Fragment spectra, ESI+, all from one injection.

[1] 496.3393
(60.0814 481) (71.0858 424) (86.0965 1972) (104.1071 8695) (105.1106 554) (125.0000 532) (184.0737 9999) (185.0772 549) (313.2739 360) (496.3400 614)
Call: lysophosphatidylcholine; LPC 16:0; C24H50NO7P; [M+H]+. The spectrum gives chain length, not branching or attachment site. It comes off at 323 s.
Peak formulas, by exact mass: 60.0814 C3H10N+; 71.0858 C5H11+; 86.0965 C5H12N+; 104.1071 C5H14NO+; 125.0000 C2H6O4P+; 184.0737 C5H15NO4P+; 496.3400 C24H51NO7P+ (precursor)

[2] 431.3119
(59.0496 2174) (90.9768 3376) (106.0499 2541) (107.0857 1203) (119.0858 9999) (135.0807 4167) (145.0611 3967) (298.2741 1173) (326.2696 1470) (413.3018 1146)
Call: C22H43N2O6+; most likely C22H42N2O6 as [M+H]+. No structure assigned. Likely class: Carboxylic acids and derivatives. Estimated probability 0.96. It comes off at 325 s.
Possible structures for C22H42N2O6 [M+H]+ (probability): 0.28 N-3-hydroxy-13-methyl-hexadecanoyl glycyl-serine, CC(C)CCCCCCCCCCCC(O)CC(=O)NCC(=O)NC(CO)C(=O)O; 0.03 CCCCCCCCCCCCCCC(O)CC(=O)NCC(=O)NC(CO)C(=O)O (in silico); 0.69 other
Peak formulas, by exact mass: 59.0496 C3H7O+; 106.0499 C3H8NO3+; 107.0857 C8H11+; 119.0858 C9H11+; 135.0807 C9H11O+; 145.0611 C5H9N2O3+; 298.2741 C18H36NO2+; 326.2696 C19H36NO3+; 413.3018 C22H41N2O5+ (H2O lost)

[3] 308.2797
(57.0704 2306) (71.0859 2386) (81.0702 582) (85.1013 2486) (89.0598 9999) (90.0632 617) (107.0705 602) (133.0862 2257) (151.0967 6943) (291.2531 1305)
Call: C16H38NO4+; most likely C16H34O4 as [M+NH4]+. No structure assigned. Likely class: Organooxygen compounds. Estimated probability 0.97. It comes off at 325 s.
Possible structures for C16H34O4 [M+NH4]+ (probability): 0.49 2-[2-(2-decoxyethoxy)ethoxy]ethanol, CCCCCCCCCCOCCOCCOCCO; 0.14 2-[2-[2-(8-methylnonoxy)ethoxy]ethoxy]ethanol, CC(C)CCCCCCCOCCOCCOCCO; 0.06 2-[2-[2-(3-methylnonoxy)ethoxy]ethoxy]ethanol, CCCCCCC(C)CCOCCOCCOCCO; 0.04 2-[2-[2-(7-methylnonoxy)ethoxy]ethoxy]ethanol, CCC(C)CCCCCCOCCOCCOCCO; 0.27 other
Peak formulas, by exact mass: 57.0704 C4H9+; 71.0859 C5H11+; 81.0702 C6H9+; 85.1013 C6H13+; 107.0705 C4H11O3+; 151.0967 C6H15O4+; 291.2531 C16H35O4+ (NH3 lost)

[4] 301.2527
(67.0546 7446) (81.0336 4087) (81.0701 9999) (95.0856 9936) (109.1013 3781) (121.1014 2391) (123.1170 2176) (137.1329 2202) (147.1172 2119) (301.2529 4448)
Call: Composition C21H33O+; not identified further. Estimated probability 0.99. It comes off at 329 s.
Peak formulas, by exact mass: 67.0546 C5H7+; 81.0336 C5H5O+; 81.0701 C6H9+; 95.0856 C7H11+; 109.1013 C8H13+; 121.1014 C9H13+; 123.1170 C9H15+; 137.1329 C10H17+; 147.1172 C11H15+; 301.2529 C21H33O+ (precursor)

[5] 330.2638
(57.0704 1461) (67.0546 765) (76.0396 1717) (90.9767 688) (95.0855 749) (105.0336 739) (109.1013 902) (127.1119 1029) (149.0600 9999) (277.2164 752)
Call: Composition C18H36NO4+; not identified further. Estimated probability 0.99. It comes off at 336 s.
Peak formulas, by exact mass: 57.0704 C4H9+; 67.0546 C5H7+; 76.0396 C2H6NO2+; 95.0855 C7H11+; 105.0336 C7H5O+; 109.1013 C8H13+; 127.1119 C8H15O+; 149.0600 C9H9O2+; 277.2164 C18H29O2+ (2 H2O + NH3 lost)

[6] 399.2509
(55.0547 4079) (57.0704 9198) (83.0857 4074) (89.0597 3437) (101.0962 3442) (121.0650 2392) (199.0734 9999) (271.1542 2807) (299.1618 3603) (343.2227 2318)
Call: Best structure, with high confidence: Tri(butoxyethyl)phosphate, CCCCOCCOP(=O)(OCCOCCCC)OCCOCCCC (C18H39O7P, [M+H]+). Likely class: Organic phosphoric acids and derivatives. Estimated probability 0.92. It comes off at 338 s.
Possible structures for C18H39O7P [M+H]+ (probability): 0.92 Tri(butoxyethyl)phosphate, CCCCOCCOP(=O)(OCCOCCCC)OCCOCCCC; 0.08 other
Peak formulas, by exact mass: 55.0547 C4H7+; 57.0704 C4H9+ (*CCCC); 83.0857 C6H11+; 89.0597 C4H9O2+; 101.0962 C6H13O+ (*CCOCCCC); 121.0650 C8H9O+; 199.0734 C6H16O5P+; 299.1618 C12H28O6P+ (*OP(=O)(OCCOCCCC)OCCOCCCC)

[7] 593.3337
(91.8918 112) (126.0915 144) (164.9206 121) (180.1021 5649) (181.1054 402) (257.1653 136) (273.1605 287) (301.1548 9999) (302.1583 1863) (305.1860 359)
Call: Composition C33H45N4O6+; not identified further. Likely class: Tetrapyrroles and derivatives. Estimated probability 1.00. It comes off at 340 s.
Peak formulas, by exact mass: 180.1021 C10H14NO2+; 301.1548 C17H21N2O3+

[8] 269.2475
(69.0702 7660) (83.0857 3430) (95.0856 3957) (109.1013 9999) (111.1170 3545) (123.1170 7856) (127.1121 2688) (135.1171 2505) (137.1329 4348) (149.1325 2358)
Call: C17H33O2+; most likely C17H32O2 as [M+H]+. No structure assigned. Estimated probability 0.86. It comes off at 343 s.
Possible structures for C17H32O2 [M+H]+ (probability): 0.16 CC(O)CC1C(C)(O)CCC2C(C)(C)CCCC21C; 0.84 other
Peak formulas, by exact mass: 69.0702 C5H9+; 83.0857 C6H11+; 95.0856 C7H11+; 109.1013 C8H13+; 111.1170 C8H15+; 123.1170 C9H15+; 127.1121 C8H15O+; 135.1171 C10H15+; 137.1329 C10H17+

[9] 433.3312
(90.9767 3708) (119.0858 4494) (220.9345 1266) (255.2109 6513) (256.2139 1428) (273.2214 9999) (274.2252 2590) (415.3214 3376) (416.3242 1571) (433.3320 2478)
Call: C27H45O4+; most likely C27H44O4 as [M+H]+. No structure assigned. Estimated probability 0.95. It comes off at 353 s.
Possible structures for C27H44O4 [M+H]+ (probability): 0.06 Barbourgenin, CC1C2C(CC3C4CCC5CC(O)CCC5(C)C4CCC32C)OC12CCC(CO)CO2; 0.05 CC1COC(C2(O)OC3CC4C5CCC6CC(O)CCC6(C)C5CCC4(C)C3C2C)C1; 0.89 other
Peak formulas, by exact mass: 119.0858 C9H11+; 255.2109 C19H27+; 273.2214 C19H29O+; 415.3214 C27H43O3+ (H2O lost); 433.3320 C27H45O4+ (precursor)

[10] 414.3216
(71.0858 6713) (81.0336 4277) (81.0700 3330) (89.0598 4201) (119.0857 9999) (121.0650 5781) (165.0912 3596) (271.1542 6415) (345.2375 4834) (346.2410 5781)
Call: C23H44NO5+; most likely C23H40O5 as [M+NH4]+. No structure assigned. Estimated probability 0.94. It comes off at 355 s.
Possible structures for C23H40O5 [M+NH4]+ (probability): 0.06 nonoxynol 4, CCCCCCCCCc1ccc(OCCOCCOCCOCCO)cc1; 0.04 CCCCCCC(C)(C)c1ccc(OCCOCCOCCOCCO)cc1; 0.90 other
Peak formulas, by exact mass: 71.0858 C5H11+; 81.0336 C5H5O+; 81.0700 C6H9+; 119.0857 C9H11+; 121.0650 C8H9O+; 165.0912 C10H13O2+; 271.1542 C14H23O5+

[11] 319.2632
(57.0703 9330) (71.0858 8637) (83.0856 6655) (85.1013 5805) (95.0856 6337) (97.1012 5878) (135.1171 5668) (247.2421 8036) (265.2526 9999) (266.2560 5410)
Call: Composition C21H35O2+; not identified further. Estimated probability 0.94. It comes off at 357 s.
Peak formulas, by exact mass: 57.0703 C4H9+; 71.0858 C5H11+; 83.0856 C6H11+; 85.1013 C6H13+; 95.0856 C7H11+; 97.1012 C7H13+; 135.1171 C10H15+; 247.2421 C18H31+ (C3H4O2 lost); 265.2526 C18H33O+ (C3H2O lost)

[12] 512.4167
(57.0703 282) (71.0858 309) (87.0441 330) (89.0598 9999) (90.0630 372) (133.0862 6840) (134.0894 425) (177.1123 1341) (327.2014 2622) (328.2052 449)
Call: C26H58NO8+; most likely C26H54O8 as [M+NH4]+. No structure assigned. Likely class: Organooxygen compounds. Estimated probability 0.95. It comes off at 358 s.
Possible structures for C26H54O8 [M+NH4]+ (probability): 0.30 Dodecylheptaglycol, CCCCCCCCCCCCOCCOCCOCCOCCOCCOCCOCCO; 0.05 CCCCCCCCCCC(C)OCCOCCOCCOCCOCCOCCOCCO (in silico); 0.65 other
Peak formulas, by exact mass: 89.0598 C4H9O2+; 133.0862 C6H13O3+; 177.1123 C8H17O4+; 327.2014 C14H31O8+

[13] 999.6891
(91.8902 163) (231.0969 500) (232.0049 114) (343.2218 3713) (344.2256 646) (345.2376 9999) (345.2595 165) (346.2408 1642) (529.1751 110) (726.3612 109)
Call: No confident match or formula. It comes off at 358 s.

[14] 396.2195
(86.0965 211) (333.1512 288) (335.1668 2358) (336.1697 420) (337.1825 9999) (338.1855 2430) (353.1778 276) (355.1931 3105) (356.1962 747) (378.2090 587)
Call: Unassigned. It comes off at 359 s.

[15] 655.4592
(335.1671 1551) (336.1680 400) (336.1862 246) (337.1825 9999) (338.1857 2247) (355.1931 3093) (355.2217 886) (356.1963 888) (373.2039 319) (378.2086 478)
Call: No confident match or formula. It comes off at 359 s.

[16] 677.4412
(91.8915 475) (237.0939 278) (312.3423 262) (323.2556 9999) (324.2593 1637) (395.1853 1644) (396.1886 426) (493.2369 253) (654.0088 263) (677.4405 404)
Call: Unassigned. It comes off at 359 s.

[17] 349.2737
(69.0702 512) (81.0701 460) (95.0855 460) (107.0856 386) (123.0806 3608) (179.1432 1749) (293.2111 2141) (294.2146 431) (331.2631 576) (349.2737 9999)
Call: Composition C22H37O3+; not identified further. Estimated probability 1.00. It comes off at 359 s.
Peak formulas, by exact mass: 69.0702 C5H9+; 81.0701 C6H9+; 95.0855 C7H11+; 107.0856 C8H11+; 123.0806 C8H11O+; 179.1432 C12H19O+; 293.2111 C18H29O3+ (C4H8 lost); 331.2631 C22H35O2+ (H2O lost); 349.2737 C22H37O3+ (precursor)

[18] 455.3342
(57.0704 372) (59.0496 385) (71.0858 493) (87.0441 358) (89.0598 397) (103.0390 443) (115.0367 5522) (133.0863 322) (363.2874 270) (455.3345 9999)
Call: C24H48NaO6+; most likely C24H48O6 as [M+Na]+. No structure assigned. Estimated probability 0.93. It comes off at 360 s.
Peak formulas, by exact mass: 57.0704 C4H9+; 59.0496 C3H7O+; 71.0858 C5H11+; 87.0441 C4H7O2+; 103.0390 C4H7O3+; 115.0367 C3H8NaO3+; 363.2874 C21H40NaO3+ (C3H8O3 lost); 455.3345 C24H48NaO6+ (precursor)

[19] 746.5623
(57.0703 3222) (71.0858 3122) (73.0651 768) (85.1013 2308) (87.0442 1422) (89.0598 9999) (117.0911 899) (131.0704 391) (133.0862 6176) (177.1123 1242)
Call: C37H80NO13+; most likely C37H76O13 as [M+NH4]+. No structure assigned. Likely class: Organooxygen compounds. Estimated probability 0.98. It comes off at 362 s.
Possible structures for C37H76O13 [M+NH4]+ (probability): 0.30 CCCCCCCCCCCCCOCCOCCOCCOCCOCCOCCOCCOCCOCCOCCOCCOCCO; 0.06 CC(C)CCCCCCCCCCOCCOCCOCCOCCOCCOCCOCCOCCOCCOCCOCCOCCO; 0.64 other
Peak formulas, by exact mass: 57.0703 C4H9+; 71.0858 C5H11+; 73.0651 C4H9O+; 85.1013 C6H13+; 87.0442 C4H7O2+; 89.0598 C4H9O2+; 117.0911 C6H13O2+; 133.0862 C6H13O3+; 177.1123 C8H17O4+

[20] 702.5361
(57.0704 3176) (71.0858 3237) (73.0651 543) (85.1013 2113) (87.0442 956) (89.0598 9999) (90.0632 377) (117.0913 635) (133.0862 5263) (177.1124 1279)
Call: C35H76NO12+; most likely C35H72O12 as [M+NH4]+. No structure assigned. Likely class: Organooxygen compounds. Estimated probability 0.96. It comes off at 364 s.
Possible structures for C35H72O12 [M+NH4]+ (probability): 0.30 CCCCCCCCCCCCCOCCOCCOCCOCCOCCOCCOCCOCCOCCOCCOCCO; 0.08 CC(C)CCCCCCCCCCOCCOCCOCCOCCOCCOCCOCCOCCOCCOCCOCCO; 0.62 other
Peak formulas, by exact mass: 57.0704 C4H9+; 71.0858 C5H11+; 73.0651 C4H9O+; 85.1013 C6H13+; 87.0442 C4H7O2+; 89.0598 C4H9O2+; 117.0913 C6H13O2+; 133.0862 C6H13O3+; 177.1124 C8H17O4+

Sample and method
Organism: Homo sapiens
Acquired on: Q Exactive
Study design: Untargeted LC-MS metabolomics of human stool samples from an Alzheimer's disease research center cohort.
Material: stool
Study: U19 Stanford ADRC Samples
